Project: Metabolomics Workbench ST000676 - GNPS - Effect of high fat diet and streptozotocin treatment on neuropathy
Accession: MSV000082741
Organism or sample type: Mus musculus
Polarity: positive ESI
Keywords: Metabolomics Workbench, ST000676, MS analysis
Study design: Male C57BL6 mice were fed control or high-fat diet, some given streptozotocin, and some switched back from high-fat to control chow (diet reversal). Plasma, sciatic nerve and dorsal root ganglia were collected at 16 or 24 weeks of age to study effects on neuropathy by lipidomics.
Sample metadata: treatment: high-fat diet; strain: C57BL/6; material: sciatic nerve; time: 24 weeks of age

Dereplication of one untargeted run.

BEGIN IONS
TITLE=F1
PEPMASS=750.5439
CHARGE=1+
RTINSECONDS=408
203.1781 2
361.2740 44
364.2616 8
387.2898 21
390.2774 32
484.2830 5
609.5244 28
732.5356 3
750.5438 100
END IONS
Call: C43H77NO7P+; most likely C43H76NO7P as [M+H]+. No structure assigned.
Fragment ions: m/z 203.1781 C15H23+; m/z 361.2740 C23H37O3+; m/z 387.2898 C25H39O3+; m/z 484.2830 C25H43NO6P+; m/z 609.5244 C41H69O3+; m/z 750.5438 precursor

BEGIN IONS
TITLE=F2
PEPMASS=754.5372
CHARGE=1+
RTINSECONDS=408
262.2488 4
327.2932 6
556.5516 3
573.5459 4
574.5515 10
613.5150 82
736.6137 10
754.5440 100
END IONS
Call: Fragments are those of a phosphatidylethanolamine. Mass fits PE 37:4, C42H76NO8P, as [M+H]+.
Fragment ions: m/z 574.5515 C38H72NO2+; m/z 613.5150 C40H69O4+; m/z 754.5440 precursor

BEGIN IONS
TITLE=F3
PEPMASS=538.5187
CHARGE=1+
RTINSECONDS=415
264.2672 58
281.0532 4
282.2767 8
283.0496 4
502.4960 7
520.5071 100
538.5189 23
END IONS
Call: Cer 18:1;O2/16:0, C34H67NO3, [M+H]+; ceramide by its class-specific fragments.
Fragment ions: m/z 264.2672 C18H34N+; m/z 282.2767 C18H36NO+; m/z 502.4960 C34H64NO+; m/z 520.5071 C34H66NO2+; m/z 538.5189 precursor

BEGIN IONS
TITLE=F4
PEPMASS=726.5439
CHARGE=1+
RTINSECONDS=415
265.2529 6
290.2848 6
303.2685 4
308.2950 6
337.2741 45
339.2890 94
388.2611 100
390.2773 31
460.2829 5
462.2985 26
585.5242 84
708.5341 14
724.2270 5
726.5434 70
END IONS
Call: C41H77NO7P+; most likely C41H76NO7P as [M+H]+. No structure assigned.
Fragment ions: m/z 265.2529 C18H33O+; m/z 290.2848 C20H36N+; m/z 303.2685 C21H35O+; m/z 308.2950 C20H38NO+; m/z 337.2741 C21H37O3+; m/z 339.2890 C21H39O3+; m/z 460.2829 C23H43NO6P+; m/z 462.2985 C23H45NO6P+; m/z 585.5242 C39H69O3+; m/z 708.5341 C41H75NO6P+; m/z 726.5434 precursor

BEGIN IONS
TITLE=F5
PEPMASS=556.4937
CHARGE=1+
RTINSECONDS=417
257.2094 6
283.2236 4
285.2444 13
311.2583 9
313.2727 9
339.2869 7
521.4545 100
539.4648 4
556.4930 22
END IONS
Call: C33H66NO5+; most likely C33H62O5 as [M+NH4]+. No structure assigned.
Fragment ions: m/z 257.2094 C15H29O3+; m/z 285.2444 C20H31N+•; m/z 311.2583 C19H35O3+; m/z 313.2727 C19H37O3+; m/z 339.2869 C21H39O3+; m/z 521.4545 C33H61O4+; m/z 539.4648 C33H63O5+; m/z 556.4930 precursor

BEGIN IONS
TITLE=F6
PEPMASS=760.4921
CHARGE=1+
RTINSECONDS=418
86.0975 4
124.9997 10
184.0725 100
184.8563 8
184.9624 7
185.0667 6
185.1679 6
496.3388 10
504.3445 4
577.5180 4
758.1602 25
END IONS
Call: Precursor ion composition C43H71NO8P+; no structure assigned.
Fragment ions: m/z 124.9997 C2H6O4P+; m/z 184.0725 C5H15NO4P+

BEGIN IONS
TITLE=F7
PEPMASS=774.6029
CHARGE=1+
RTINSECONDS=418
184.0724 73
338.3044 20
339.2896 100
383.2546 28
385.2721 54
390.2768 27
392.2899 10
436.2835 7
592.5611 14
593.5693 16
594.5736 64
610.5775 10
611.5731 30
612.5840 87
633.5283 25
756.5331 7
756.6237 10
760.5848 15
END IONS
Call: Fragments are those of a phosphatidylcholine. Mass fits PC 35:1, C43H84NO8P, as [M+H]+.
Fragment ions: m/z 184.0724 C5H15NO4P+; m/z 338.3044 C21H40NO2+; m/z 339.2896 C21H39O3+; m/z 392.2899 C20H43NO4P+; m/z 592.5611 C38H74NO3+; m/z 610.5775 C38H76NO4+; m/z 611.5731 C42H75O2+; m/z 760.5848 C42H83NO8P+

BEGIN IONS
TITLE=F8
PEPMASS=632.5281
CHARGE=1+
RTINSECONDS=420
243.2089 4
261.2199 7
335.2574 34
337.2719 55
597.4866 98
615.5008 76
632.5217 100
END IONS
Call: C39H70NO5+; most likely C39H66O5 as [M+NH4]+. No structure assigned.
Fragment ions: m/z 243.2089 C18H27+; m/z 261.2199 C18H29O+; m/z 335.2574 C21H35O3+; m/z 337.2719 C21H37O3+; m/z 597.4866 C39H65O4+; m/z 632.5217 precursor
